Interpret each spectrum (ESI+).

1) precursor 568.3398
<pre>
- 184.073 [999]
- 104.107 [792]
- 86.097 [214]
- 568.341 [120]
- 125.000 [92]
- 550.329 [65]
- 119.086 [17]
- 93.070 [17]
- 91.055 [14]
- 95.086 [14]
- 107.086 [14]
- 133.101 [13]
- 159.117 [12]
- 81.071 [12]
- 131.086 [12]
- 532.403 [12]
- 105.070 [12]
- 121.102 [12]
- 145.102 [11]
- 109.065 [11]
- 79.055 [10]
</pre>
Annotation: lysophosphatidylcholine; LPC 22:6; C30H50NO7P; [M+H]+. Observed at 602 s.
Peak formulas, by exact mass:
- 568.341 C30H51NO7P+ precursor
- 550.329 C30H49NO6P+ (H2O lost)
- 184.073 C5H15NO4P+
- 125.000 C2H6O4P+
- 104.107 C5H14NO+
- 86.097 C5H12N+

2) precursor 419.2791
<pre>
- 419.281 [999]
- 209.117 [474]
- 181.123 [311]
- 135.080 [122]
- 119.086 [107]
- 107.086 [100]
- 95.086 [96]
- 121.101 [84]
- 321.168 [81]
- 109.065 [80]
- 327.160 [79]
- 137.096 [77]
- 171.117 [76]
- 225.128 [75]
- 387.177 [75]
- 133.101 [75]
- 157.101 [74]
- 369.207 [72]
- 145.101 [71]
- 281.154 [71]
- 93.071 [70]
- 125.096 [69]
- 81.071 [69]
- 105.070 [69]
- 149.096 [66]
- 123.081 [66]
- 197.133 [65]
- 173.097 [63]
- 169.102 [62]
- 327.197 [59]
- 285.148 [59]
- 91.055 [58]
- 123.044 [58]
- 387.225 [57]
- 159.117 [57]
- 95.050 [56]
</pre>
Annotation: The ion is C25H39O5+. Observed at 602 s.
Peak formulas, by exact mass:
- 419.281 C25H39O5+ precursor
- 225.128 C16H17O+ (C9H22O4 lost)
- 209.117 C12H17O3+
- 197.133 C15H17+
- 181.123 C11H17O2+
- 173.097 C12H13O+
- 171.117 C13H15+
- 169.102 C13H13+
- 159.117 C12H15+
- 157.101 C12H13+
- 149.096 C10H13O+
- 145.101 C11H13+
- 137.096 C9H13O+
- 135.080 C9H11O+
- 133.101 C10H13+
- 125.096 C8H13O+
- 123.081 C8H11O+
- 123.044 C7H7O2+
- 121.101 C9H13+
- 119.086 C9H11+
- 109.065 C7H9O+
- 107.086 C8H11+
- 105.070 C8H9+
- 95.086 C7H11+
- 95.050 C6H7O+
- 93.071 C7H9+
- 91.055 C7H7+
- 81.071 C6H9+

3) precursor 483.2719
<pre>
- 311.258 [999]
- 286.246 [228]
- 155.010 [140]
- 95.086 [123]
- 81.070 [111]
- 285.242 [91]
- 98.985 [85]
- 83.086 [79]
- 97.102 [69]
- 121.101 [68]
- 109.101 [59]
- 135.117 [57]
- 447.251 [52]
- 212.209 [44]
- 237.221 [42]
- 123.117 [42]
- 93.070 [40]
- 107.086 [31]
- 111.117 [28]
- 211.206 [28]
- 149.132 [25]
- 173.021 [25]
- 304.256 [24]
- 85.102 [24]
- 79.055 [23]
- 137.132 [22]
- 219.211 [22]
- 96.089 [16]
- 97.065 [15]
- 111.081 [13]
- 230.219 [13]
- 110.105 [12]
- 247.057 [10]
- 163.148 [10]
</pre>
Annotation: C22H44O9P+; most likely C22H43O9P as [M+H]+. No structure assigned. Observed at 603 s.
Peak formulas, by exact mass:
- 447.251 C22H40O7P+ (2 H2O lost)
- 311.258 C19H35O3+ (C3H9O6P lost)
- 285.242 C17H33O3+ (C5H11O6P lost)
- 237.221 C16H29O+
- 155.010 C3H8O5P+
- 135.117 C10H15+
- 123.117 C9H15+
- 121.101 C9H13+
- 109.101 C8H13+
- 98.985 H4O4P+
- 97.102 C7H13+
- 95.086 C7H11+
- 93.070 C7H9+
- 83.086 C6H11+
- 81.070 C6H9+

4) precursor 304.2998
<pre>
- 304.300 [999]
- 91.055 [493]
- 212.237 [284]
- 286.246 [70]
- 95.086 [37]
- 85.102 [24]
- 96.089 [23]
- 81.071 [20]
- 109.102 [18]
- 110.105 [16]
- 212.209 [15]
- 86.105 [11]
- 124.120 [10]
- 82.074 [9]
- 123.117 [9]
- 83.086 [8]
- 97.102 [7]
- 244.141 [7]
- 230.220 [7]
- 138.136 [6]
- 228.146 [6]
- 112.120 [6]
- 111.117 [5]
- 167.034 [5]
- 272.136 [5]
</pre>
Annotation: Benzododecinium, CCCCCCCCCCCC[N+](C)(C)Cc1ccccc1 or a close isomer (C21H38N, [M]+). Likely class: Benzene and substituted derivatives. Observed at 604 s.
Candidates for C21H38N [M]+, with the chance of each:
- Benzododecinium, CCCCCCCCCCCC[N+](C)(C)Cc1ccccc1, p=0.95
- none of these, p=0.05
Peak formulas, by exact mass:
- 304.300 C21H38N+ precursor
- 212.237 C14H30N+ (C7H8 lost)
- 95.086 C7H11+
- 91.055 C7H7+
- 85.102 C6H13+
- 81.071 C6H9+

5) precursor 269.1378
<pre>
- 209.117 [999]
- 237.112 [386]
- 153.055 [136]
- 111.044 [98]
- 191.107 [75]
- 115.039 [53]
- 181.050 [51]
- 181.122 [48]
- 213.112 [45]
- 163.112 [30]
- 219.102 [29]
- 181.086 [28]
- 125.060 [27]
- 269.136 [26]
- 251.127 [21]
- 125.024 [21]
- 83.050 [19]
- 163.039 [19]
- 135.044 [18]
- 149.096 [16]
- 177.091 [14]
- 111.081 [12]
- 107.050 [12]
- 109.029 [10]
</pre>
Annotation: The ion is C14H21O5+. Observed at 604 s.
Peak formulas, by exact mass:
- 269.136 C14H21O5+ precursor
- 237.112 C13H17O4+ (CH4O lost)
- 213.112 C11H17O4+ (C3H4O lost)
- 209.117 C12H17O3+ (C2H4O2 lost)
- 191.107 C12H15O2+ (C2H6O3 lost)
- 181.122 C11H17O2+ (C3H4O3 lost)
- 181.050 C9H9O4+ (C5H12O lost)
- 153.055 C8H9O3+ (C6H12O2 lost)
- 115.039 C5H7O3+ (C9H14O2 lost)
- 111.044 C6H7O2+ (C8H14O3 lost)

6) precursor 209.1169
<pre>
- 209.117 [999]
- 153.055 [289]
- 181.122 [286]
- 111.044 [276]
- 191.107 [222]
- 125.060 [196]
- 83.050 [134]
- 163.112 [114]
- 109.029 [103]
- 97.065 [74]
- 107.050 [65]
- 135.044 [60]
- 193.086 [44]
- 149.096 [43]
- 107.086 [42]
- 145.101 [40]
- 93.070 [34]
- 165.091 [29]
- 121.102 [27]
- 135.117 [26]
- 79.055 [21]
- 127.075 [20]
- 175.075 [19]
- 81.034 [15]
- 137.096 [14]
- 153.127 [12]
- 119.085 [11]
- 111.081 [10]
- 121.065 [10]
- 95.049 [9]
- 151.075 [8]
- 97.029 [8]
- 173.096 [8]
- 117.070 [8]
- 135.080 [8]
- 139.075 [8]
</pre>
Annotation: The ion is C12H17O3+. Observed at 604 s.
Peak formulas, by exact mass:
- 209.117 C12H17O3+ precursor
- 193.086 C11H13O3+ (CH4 lost)
- 191.107 C12H15O2+ (H2O lost)
- 181.122 C11H17O2+ (CO lost)
- 175.075 C11H11O2+ (CH6O lost)
- 165.091 C10H13O2+ (C2H4O lost)
- 163.112 C11H15O+ (CH2O2 lost)
- 153.127 C10H17O+ (C2O2 lost)
- 153.055 C8H9O3+ (C4H8 lost)
- 149.096 C10H13O+ (C2H4O2 lost)
- 145.101 C11H13+ (CH2O2 + H2O lost)
- 137.096 C9H13O+ (C3H4O2 lost)
- 135.117 C10H15+ (C2H2O3 lost)
- 135.044 C8H7O2+ (C4H10O lost)
- 127.075 C7H11O2+ (C5H6O lost)
- 125.060 C7H9O2+ (C5H8O lost)
- 121.102 C9H13+ (C3H4O3 lost)
- 111.044 C6H7O2+ (C6H10O lost)
- 109.029 C6H5O2+ (C6H12O lost)
- 107.086 C8H11+ (C4H6O3 lost)
- 107.050 C7H7O+ (C5H10O2 lost)
- 97.065 C6H9O+ (C6H8O2 lost)
- 93.070 C7H9+ (C5H8O3 lost)
- 83.050 C5H7O+ (C7H10O2 lost)
- 81.034 C5H5O+ (C7H12O2 lost)
- 79.055 C6H7+ (C6H10O3 lost)

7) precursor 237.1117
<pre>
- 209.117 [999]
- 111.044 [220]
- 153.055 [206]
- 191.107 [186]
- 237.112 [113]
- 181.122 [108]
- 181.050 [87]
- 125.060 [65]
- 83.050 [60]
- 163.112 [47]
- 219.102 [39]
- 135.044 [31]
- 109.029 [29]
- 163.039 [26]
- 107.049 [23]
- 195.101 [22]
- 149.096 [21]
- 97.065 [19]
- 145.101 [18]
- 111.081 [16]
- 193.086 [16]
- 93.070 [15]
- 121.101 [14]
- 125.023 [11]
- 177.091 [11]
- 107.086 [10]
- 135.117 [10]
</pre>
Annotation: The ion is C13H17O4+. Observed at 605 s.
Peak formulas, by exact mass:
- 237.112 C13H17O4+ precursor
- 209.117 C12H17O3+ (CO lost)
- 191.107 C12H15O2+ (CH2O2 lost)
- 181.122 C11H17O2+ (C2O2 lost)
- 181.050 C9H9O4+ (C4H8 lost)
- 163.112 C11H15O+ (C2H2O3 lost)
- 153.055 C8H9O3+ (C5H8O lost)
- 125.060 C7H9O2+ (C6H8O2 lost)
- 111.044 C6H7O2+ (C7H10O2 lost)
- 83.050 C5H7O+ (C8H10O3 lost)

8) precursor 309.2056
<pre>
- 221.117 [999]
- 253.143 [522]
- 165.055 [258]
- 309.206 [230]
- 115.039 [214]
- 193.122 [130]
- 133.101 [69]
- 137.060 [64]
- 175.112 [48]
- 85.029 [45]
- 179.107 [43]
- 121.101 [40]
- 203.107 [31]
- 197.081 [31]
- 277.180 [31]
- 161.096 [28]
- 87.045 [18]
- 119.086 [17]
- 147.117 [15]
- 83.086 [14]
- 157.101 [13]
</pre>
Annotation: C18H29O4+; most likely C18H28O4 as [M+H]+. No structure assigned. Observed at 605 s.
Peak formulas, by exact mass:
- 309.206 C18H29O4+ precursor
- 253.143 C14H21O4+ (C4H8 lost)
- 221.117 C13H17O3+ (C5H12O lost)
- 193.122 C12H17O2+ (C6H12O2 lost)
- 179.107 C11H15O2+ (C7H14O2 lost)
- 175.112 C12H15O+ (C6H14O3 lost)
- 165.055 C9H9O3+ (C9H20O lost)
- 137.060 C8H9O2+ (C10H20O2 lost)
- 133.101 C10H13+ (C8H16O4 lost)
- 121.101 C9H13+ (C9H16O4 lost)
- 115.039 C5H7O3+ (C13H22O lost)
- 85.029 C4H5O2+

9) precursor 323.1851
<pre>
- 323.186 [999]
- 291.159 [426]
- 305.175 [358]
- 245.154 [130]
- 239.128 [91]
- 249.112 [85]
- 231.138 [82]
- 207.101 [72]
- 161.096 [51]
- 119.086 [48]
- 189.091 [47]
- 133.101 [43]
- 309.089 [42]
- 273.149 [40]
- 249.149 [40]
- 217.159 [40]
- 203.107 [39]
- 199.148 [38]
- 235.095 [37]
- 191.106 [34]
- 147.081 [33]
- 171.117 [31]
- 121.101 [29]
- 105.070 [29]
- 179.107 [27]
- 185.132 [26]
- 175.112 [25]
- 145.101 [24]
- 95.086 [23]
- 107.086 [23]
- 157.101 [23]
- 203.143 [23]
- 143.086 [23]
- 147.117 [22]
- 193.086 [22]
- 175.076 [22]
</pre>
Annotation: C18H27O5+; most likely C18H26O5 as [M+H]+. No structure assigned. Observed at 606 s.
Peak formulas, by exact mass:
- 323.186 C18H27O5+ precursor
- 305.175 C18H25O4+ (H2O lost)
- 291.159 C17H23O4+ (CH4O lost)
- 273.149 C17H21O3+ (CH6O2 lost)
- 249.149 C15H21O3+ (C3H6O2 lost)
- 249.112 C14H17O4+ (C4H10O lost)
- 245.154 C16H21O2+ (C2H6O3 lost)
- 239.128 C13H19O4+ (C5H8O lost)
- 231.138 C15H19O2+ (C3H8O3 lost)
- 217.159 C15H21O+ (C3H6O4 lost)
- 207.101 C12H15O3+ (C6H12O2 lost)
- 203.143 C14H19O+ (C4H8O4 lost)
- 203.107 C13H15O2+ (C5H12O3 lost)
- 199.148 C15H19+ (C3H8O5 lost)
- 193.086 C11H13O3+ (C7H14O2 lost)
- 191.106 C12H15O2+ (C6H12O3 lost)
- 189.091 C12H13O2+ (C6H14O3 lost)
- 185.132 C14H17+ (C4H10O5 lost)
- 179.107 C11H15O2+ (C7H12O3 lost)
- 175.112 C12H15O+ (C6H12O4 lost)
- 175.076 C11H11O2+ (C7H16O3 lost)
- 171.117 C13H15+ (C5H12O5 lost)
- 161.096 C11H13O+ (C7H14O4 lost)
- 157.101 C12H13+ (C6H14O5 lost)
- 147.117 C11H15+ (C7H12O5 lost)
- 147.081 C10H11O+ (C8H16O4 lost)
- 145.101 C11H13+ (C7H14O5 lost)
- 143.086 C11H11+ (C7H16O5 lost)
- 133.101 C10H13+ (C8H14O5 lost)
- 121.101 C9H13+
- 119.086 C9H11+
- 107.086 C8H11+
- 105.070 C8H9+
- 95.086 C7H11+

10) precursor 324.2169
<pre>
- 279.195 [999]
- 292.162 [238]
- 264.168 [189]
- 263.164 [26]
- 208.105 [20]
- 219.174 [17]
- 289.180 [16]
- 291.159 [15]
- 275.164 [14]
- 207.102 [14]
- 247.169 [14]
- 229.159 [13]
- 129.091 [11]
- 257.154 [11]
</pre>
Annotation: The ion is C18H30NO4+. Observed at 609 s.
Peak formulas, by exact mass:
- 279.195 C17H27O3+ (CH3NO lost)

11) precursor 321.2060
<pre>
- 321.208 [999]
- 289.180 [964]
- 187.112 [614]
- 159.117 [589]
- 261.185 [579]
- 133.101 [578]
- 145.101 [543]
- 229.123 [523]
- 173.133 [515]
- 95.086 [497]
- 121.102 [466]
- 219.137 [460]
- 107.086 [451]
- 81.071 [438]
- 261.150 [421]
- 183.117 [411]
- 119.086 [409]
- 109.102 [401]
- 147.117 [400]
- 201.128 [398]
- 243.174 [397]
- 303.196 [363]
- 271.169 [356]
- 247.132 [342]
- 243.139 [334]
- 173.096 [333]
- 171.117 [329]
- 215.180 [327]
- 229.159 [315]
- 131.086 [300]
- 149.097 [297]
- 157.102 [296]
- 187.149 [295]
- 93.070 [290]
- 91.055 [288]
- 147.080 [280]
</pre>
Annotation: The ion is C19H29O4+. Observed at 610 s.
Peak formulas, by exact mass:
- 321.208 C19H29O4+ precursor
- 303.196 C19H27O3+ (H2O lost)
- 289.180 C18H25O3+ (CH4O lost)
- 271.169 C18H23O2+ (CH6O2 lost)
- 261.185 C17H25O2+ (C2H4O2 lost)
- 261.150 C16H21O3+ (C3H8O lost)
- 243.174 C17H23O+ (C2H6O3 lost)
- 243.139 C16H19O2+ (C3H10O2 lost)
- 229.159 C16H21O+ (C3H8O3 lost)
- 215.180 C16H23+ (C3H6O4 lost)
- 201.128 C14H17O+ (C5H12O3 lost)
- 187.149 C14H19+ (C5H10O4 lost)
- 187.112 C13H15O+ (C6H14O3 lost)
- 173.133 C13H17+ (C6H12O4 lost)
- 173.096 C12H13O+ (C7H16O3 lost)
- 171.117 C13H15+ (C6H14O4 lost)
- 159.117 C12H15+ (C7H14O4 lost)
- 157.102 C12H13+ (C7H16O4 lost)
- 149.097 C10H13O+ (C9H16O3 lost)
- 147.117 C11H15+ (C8H14O4 lost)
- 147.080 C10H11O+ (C9H18O3 lost)
- 145.101 C11H13+ (C8H16O4 lost)
- 133.101 C10H13+ (C9H16O4 lost)
- 131.086 C10H11+ (C9H18O4 lost)
- 121.102 C9H13+
- 119.086 C9H11+
- 109.102 C8H13+
- 107.086 C8H11+
- 95.086 C7H11+
- 93.070 C7H9+
- 91.055 C7H7+
- 81.071 C6H9+

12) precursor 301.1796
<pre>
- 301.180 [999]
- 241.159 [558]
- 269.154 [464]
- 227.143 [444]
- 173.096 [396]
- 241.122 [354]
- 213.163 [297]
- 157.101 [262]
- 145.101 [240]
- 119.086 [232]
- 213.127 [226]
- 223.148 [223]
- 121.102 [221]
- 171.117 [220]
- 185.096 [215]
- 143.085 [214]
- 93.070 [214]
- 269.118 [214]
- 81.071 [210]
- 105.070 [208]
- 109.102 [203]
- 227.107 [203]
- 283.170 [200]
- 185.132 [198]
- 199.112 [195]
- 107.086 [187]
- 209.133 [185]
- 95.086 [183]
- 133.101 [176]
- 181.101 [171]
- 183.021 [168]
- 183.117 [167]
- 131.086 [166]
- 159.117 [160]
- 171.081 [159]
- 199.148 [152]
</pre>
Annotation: The ion is C19H25O3+. Observed at 610 s.
Peak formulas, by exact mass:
- 301.180 C19H25O3+ precursor
- 283.170 C19H23O2+ (H2O lost)
- 269.154 C18H21O2+ (CH4O lost)
- 241.159 C17H21O+ (C2H4O2 lost)
- 241.122 C16H17O2+ (C3H8O lost)
- 227.143 C16H19O+ (C3H6O2 lost)
- 227.107 C15H15O2+ (C4H10O lost)
- 223.148 C17H19+ (C2H6O3 lost)
- 213.163 C16H21+ (C3H4O3 lost)
- 213.127 C15H17O+ (C4H8O2 lost)
- 209.133 C16H17+ (C3H8O3 lost)
- 199.148 C15H19+ (C4H6O3 lost)
- 199.112 C14H15O+ (C5H10O2 lost)
- 185.132 C14H17+ (C5H8O3 lost)
- 185.096 C13H13O+ (C6H12O2 lost)
- 183.117 C14H15+ (C5H10O3 lost)
- 181.101 C14H13+ (C5H12O3 lost)
- 173.096 C12H13O+ (C7H12O2 lost)
- 171.117 C13H15+ (C6H10O3 lost)
- 171.081 C12H11O+ (C7H14O2 lost)
- 159.117 C12H15+ (C7H10O3 lost)
- 157.101 C12H13+ (C7H12O3 lost)
- 145.101 C11H13+ (C8H12O3 lost)
- 143.085 C11H11+ (C8H14O3 lost)
- 133.101 C10H13+ (C9H12O3 lost)
- 131.086 C10H11+ (C9H14O3 lost)
- 121.102 C9H13+ (C10H12O3 lost)
- 119.086 C9H11+ (C10H14O3 lost)
- 109.102 C8H13+ (C11H12O3 lost)
- 107.086 C8H11+ (C11H14O3 lost)
- 105.070 C8H9+ (C11H16O3 lost)
- 95.086 C7H11+
- 93.070 C7H9+
- 81.071 C6H9+

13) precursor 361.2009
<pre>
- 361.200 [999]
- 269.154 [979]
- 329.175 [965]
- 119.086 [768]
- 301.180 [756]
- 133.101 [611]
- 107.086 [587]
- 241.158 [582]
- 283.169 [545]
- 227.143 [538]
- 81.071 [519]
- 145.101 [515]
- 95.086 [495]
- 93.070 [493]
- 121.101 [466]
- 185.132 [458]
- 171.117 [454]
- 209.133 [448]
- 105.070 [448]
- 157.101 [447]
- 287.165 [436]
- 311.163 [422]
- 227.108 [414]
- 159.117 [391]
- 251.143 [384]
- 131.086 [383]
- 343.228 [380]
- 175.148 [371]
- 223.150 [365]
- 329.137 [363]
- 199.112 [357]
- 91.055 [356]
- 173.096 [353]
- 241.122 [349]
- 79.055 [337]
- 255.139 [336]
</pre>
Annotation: The ion is C21H29O5+. Observed at 612 s.
Peak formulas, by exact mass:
- 361.200 C21H29O5+ precursor
- 329.175 C20H25O4+ (CH4O lost)
- 301.180 C19H25O3+ (C2H4O2 lost)
- 287.165 C18H23O3+ (C3H6O2 lost)
- 283.169 C19H23O2+ (C2H6O3 lost)
- 269.154 C18H21O2+ (C3H8O3 lost)
- 255.139 C17H19O2+ (C4H10O3 lost)
- 241.158 C17H21O+ (C4H8O4 lost)
- 241.122 C16H17O2+ (C5H12O3 lost)
- 227.143 C16H19O+ (C5H10O4 lost)
- 227.108 C15H15O2+ (C6H14O3 lost)
- 209.133 C16H17+ (C5H12O5 lost)
- 199.112 C14H15O+ (C7H14O4 lost)
- 175.148 C13H19+ (C8H10O5 lost)
- 173.096 C12H13O+ (C9H16O4 lost)
- 171.117 C13H15+ (C8H14O5 lost)
- 159.117 C12H15+
- 157.101 C12H13+
- 145.101 C11H13+
- 133.101 C10H13+
- 131.086 C10H11+
- 121.101 C9H13+
- 119.086 C9H11+
- 107.086 C8H11+
- 105.070 C8H9+
- 95.086 C7H11+
- 93.070 C7H9+
- 91.055 C7H7+
- 81.071 C6H9+
- 79.055 C6H7+

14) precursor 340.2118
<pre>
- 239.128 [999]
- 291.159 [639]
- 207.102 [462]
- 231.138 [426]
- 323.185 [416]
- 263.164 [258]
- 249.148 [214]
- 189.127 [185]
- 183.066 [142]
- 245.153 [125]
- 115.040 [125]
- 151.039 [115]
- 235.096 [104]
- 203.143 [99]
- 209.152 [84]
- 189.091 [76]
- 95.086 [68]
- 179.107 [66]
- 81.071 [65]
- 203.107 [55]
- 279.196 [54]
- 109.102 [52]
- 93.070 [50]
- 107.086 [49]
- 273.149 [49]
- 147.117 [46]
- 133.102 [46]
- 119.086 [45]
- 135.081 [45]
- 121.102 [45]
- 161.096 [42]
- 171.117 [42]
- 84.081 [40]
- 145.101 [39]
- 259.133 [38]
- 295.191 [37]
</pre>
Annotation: C18H30NO5+; most likely C18H26O5 as [M+NH4]+. No structure assigned. Observed at 612 s.
Peak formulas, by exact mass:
- 323.185 C18H27O5+ (NH3 lost)
- 291.159 C17H23O4+ (CH7NO lost)
- 279.196 C17H27O3+ (CH3NO2 lost)
- 273.149 C17H21O3+ (CH9NO2 lost)
- 263.164 C16H23O3+ (C2H7NO2 lost)
- 249.148 C15H21O3+ (C3H9NO2 lost)
- 245.153 C16H21O2+ (C2H9NO3 lost)
- 239.128 C13H19O4+ (C5H11NO lost)
- 231.138 C15H19O2+ (C3H11NO3 lost)
- 207.102 C12H15O3+ (C6H15NO2 lost)
- 203.143 C14H19O+ (C4H11NO4 lost)
- 189.127 C13H17O+ (C5H13NO4 lost)
- 183.066 C9H11O4+ (C9H19NO lost)
- 179.107 C11H15O2+ (C7H15NO3 lost)
- 171.117 C13H15+ (C5H15NO5 lost)
- 161.096 C11H13O+ (C7H17NO4 lost)
- 151.039 C8H7O3+ (C10H23NO2 lost)
- 147.117 C11H15+ (C7H15NO5 lost)
- 135.081 C9H11O+
- 133.102 C10H13+
- 121.102 C9H13+
- 119.086 C9H11+
- 115.040 C5H7O3+
- 109.102 C8H13+
- 107.086 C8H11+
- 95.086 C7H11+
- 93.070 C7H9+
- 81.071 C6H9+

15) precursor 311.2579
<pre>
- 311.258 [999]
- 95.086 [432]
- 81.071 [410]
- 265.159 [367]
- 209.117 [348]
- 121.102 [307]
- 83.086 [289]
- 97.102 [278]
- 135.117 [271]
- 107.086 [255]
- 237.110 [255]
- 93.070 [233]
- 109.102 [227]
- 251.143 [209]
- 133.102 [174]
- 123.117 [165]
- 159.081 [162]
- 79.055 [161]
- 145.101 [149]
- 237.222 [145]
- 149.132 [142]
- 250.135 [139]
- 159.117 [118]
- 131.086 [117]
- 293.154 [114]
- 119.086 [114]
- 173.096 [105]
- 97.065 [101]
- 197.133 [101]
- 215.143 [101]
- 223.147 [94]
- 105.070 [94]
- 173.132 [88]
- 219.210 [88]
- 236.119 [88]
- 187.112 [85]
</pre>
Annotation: The ion is C19H35O3+. Observed at 612 s.
Peak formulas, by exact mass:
- 311.258 C19H35O3+ precursor
- 237.222 C16H29O+ (C3H6O2 lost)
- 159.117 C12H15+ (C7H20O3 lost)
- 149.132 C11H17+ (C8H18O3 lost)
- 145.101 C11H13+ (C8H22O3 lost)
- 135.117 C10H15+ (C9H20O3 lost)
- 133.102 C10H13+ (C9H22O3 lost)
- 131.086 C10H11+ (C9H24O3 lost)
- 123.117 C9H15+ (C10H20O3 lost)
- 121.102 C9H13+ (C10H22O3 lost)
- 119.086 C9H11+ (C10H24O3 lost)
- 109.102 C8H13+
- 107.086 C8H11+
- 105.070 C8H9+
- 97.102 C7H13+
- 97.065 C6H9O+
- 95.086 C7H11+
- 93.070 C7H9+
- 83.086 C6H11+
- 81.071 C6H9+
- 79.055 C6H7+

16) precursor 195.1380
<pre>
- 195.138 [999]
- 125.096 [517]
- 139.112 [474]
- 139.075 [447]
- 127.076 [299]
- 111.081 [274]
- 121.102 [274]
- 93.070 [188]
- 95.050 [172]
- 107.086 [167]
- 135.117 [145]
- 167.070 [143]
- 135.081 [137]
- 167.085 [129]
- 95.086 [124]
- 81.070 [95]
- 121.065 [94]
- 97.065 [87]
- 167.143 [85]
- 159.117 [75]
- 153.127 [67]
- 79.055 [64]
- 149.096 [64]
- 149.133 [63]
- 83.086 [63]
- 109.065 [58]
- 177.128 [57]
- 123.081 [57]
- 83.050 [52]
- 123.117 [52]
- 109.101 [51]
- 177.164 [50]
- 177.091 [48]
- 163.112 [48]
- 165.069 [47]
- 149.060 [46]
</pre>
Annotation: The ion is C12H19O2+. Observed at 613 s.
Peak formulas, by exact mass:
- 195.138 C12H19O2+ precursor
- 177.128 C12H17O+ (H2O lost)
- 167.143 C11H19O+ (CO lost)
- 163.112 C11H15O+ (CH4O lost)
- 159.117 C12H15+ (2 H2O lost)
- 153.127 C10H17O+ (C2H2O lost)
- 149.133 C11H17+ (CH2O2 lost)
- 149.096 C10H13O+ (C2H6O lost)
- 139.112 C9H15O+ (C3H4O lost)
- 139.075 C8H11O2+ (C4H8 lost)
- 135.117 C10H15+ (C2H4O2 lost)
- 135.081 C9H11O+ (C3H8O lost)
- 127.076 C7H11O2+ (C5H8 lost)
- 125.096 C8H13O+ (C4H6O lost)
- 123.117 C9H15+ (C3H4O2 lost)
- 123.081 C8H11O+ (C4H8O lost)
- 121.102 C9H13+ (C3H6O2 lost)
- 121.065 C8H9O+ (C4H10O lost)
- 111.081 C7H11O+ (C5H8O lost)
- 109.101 C8H13+ (C4H6O2 lost)
- 109.065 C7H9O+ (C5H10O lost)
- 107.086 C8H11+ (C4H8O2 lost)
- 97.065 C6H9O+ (C6H10O lost)
- 95.086 C7H11+ (C5H8O2 lost)
- 95.050 C6H7O+ (C6H12O lost)
- 93.070 C7H9+ (C5H10O2 lost)
- 83.086 C6H11+ (C6H8O2 lost)
- 83.050 C5H7O+ (C7H12O lost)
- 81.070 C6H9+ (C6H10O2 lost)
- 79.055 C6H7+ (C6H12O2 lost)

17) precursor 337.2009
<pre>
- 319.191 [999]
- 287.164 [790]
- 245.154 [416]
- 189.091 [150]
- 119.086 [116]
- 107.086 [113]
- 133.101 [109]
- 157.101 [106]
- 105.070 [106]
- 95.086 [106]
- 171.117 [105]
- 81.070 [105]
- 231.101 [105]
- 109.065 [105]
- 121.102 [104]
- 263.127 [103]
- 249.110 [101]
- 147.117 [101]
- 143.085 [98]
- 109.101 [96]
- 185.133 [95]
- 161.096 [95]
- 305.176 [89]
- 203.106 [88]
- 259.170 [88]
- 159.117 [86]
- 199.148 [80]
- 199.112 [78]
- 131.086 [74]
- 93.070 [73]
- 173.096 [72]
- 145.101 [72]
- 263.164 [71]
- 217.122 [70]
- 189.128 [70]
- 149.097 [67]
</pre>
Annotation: C19H29O5+; most likely C19H28O5 as [M+H]+. No structure assigned. Observed at 613 s.
Peak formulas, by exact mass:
- 319.191 C19H27O4+ (H2O lost)
- 305.176 C18H25O4+ (CH4O lost)
- 287.164 C18H23O3+ (CH6O2 lost)
- 263.164 C16H23O3+ (C3H6O2 lost)
- 259.170 C17H23O2+ (C2H6O3 lost)
- 245.154 C16H21O2+ (C3H8O3 lost)
- 217.122 C14H17O2+ (C5H12O3 lost)
- 199.148 C15H19+ (C4H10O5 lost)
- 189.128 C13H17O+ (C6H12O4 lost)
- 189.091 C12H13O2+ (C7H16O3 lost)
- 185.133 C14H17+ (C5H12O5 lost)
- 173.096 C12H13O+ (C7H16O4 lost)
- 171.117 C13H15+ (C6H14O5 lost)
- 161.096 C11H13O+ (C8H16O4 lost)
- 159.117 C12H15+ (C7H14O5 lost)
- 157.101 C12H13+ (C7H16O5 lost)
- 149.097 C10H13O+ (C9H16O4 lost)
- 147.117 C11H15+ (C8H14O5 lost)
- 145.101 C11H13+ (C8H16O5 lost)
- 143.085 C11H11+ (C8H18O5 lost)
- 133.101 C10H13+
- 131.086 C10H11+
- 121.102 C9H13+
- 119.086 C9H11+
- 109.101 C8H13+
- 109.065 C7H9O+
- 107.086 C8H11+
- 105.070 C8H9+
- 95.086 C7H11+
- 93.070 C7H9+
- 81.070 C6H9+

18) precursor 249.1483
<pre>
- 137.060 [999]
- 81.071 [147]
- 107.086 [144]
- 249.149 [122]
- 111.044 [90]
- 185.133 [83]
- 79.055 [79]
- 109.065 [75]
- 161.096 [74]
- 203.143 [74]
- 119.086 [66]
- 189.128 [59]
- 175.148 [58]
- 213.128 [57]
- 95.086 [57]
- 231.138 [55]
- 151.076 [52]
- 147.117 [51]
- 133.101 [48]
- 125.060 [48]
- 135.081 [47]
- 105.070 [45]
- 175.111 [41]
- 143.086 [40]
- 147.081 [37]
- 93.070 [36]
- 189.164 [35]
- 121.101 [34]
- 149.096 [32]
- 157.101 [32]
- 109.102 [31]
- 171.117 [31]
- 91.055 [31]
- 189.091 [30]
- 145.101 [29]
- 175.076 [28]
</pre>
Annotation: The ion is C15H21O3+. Observed at 614 s.
Peak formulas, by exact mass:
- 249.149 C15H21O3+ precursor
- 231.138 C15H19O2+ (H2O lost)
- 213.128 C15H17O+ (2 H2O lost)
- 203.143 C14H19O+ (CH2O2 lost)
- 189.128 C13H17O+ (C2H4O2 lost)
- 185.133 C14H17+ (CH2O2 + H2O lost)
- 175.148 C13H19+ (C2H2O3 lost)
- 175.111 C12H15O+ (C3H6O2 lost)
- 161.096 C11H13O+ (C4H8O2 lost)
- 151.076 C9H11O2+ (C6H10O lost)
- 147.117 C11H15+ (C4H6O3 lost)
- 137.060 C8H9O2+ (C7H12O lost)
- 135.081 C9H11O+ (C6H10O2 lost)
- 133.101 C10H13+ (C5H8O3 lost)
- 125.060 C7H9O2+ (C8H12O lost)
- 119.086 C9H11+ (C6H10O3 lost)
- 111.044 C6H7O2+ (C9H14O lost)
- 109.065 C7H9O+ (C8H12O2 lost)
- 107.086 C8H11+ (C7H10O3 lost)
- 105.070 C8H9+ (C7H12O3 lost)
- 95.086 C7H11+ (C8H10O3 lost)
- 81.071 C6H9+ (C9H12O3 lost)
- 79.055 C6H7+ (C9H14O3 lost)

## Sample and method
Source given for the study: environmental samples
Instrument: Q Exactive
Preparation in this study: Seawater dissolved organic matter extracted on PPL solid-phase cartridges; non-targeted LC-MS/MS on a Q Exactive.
Extract: PPL solid-phase extraction
Material: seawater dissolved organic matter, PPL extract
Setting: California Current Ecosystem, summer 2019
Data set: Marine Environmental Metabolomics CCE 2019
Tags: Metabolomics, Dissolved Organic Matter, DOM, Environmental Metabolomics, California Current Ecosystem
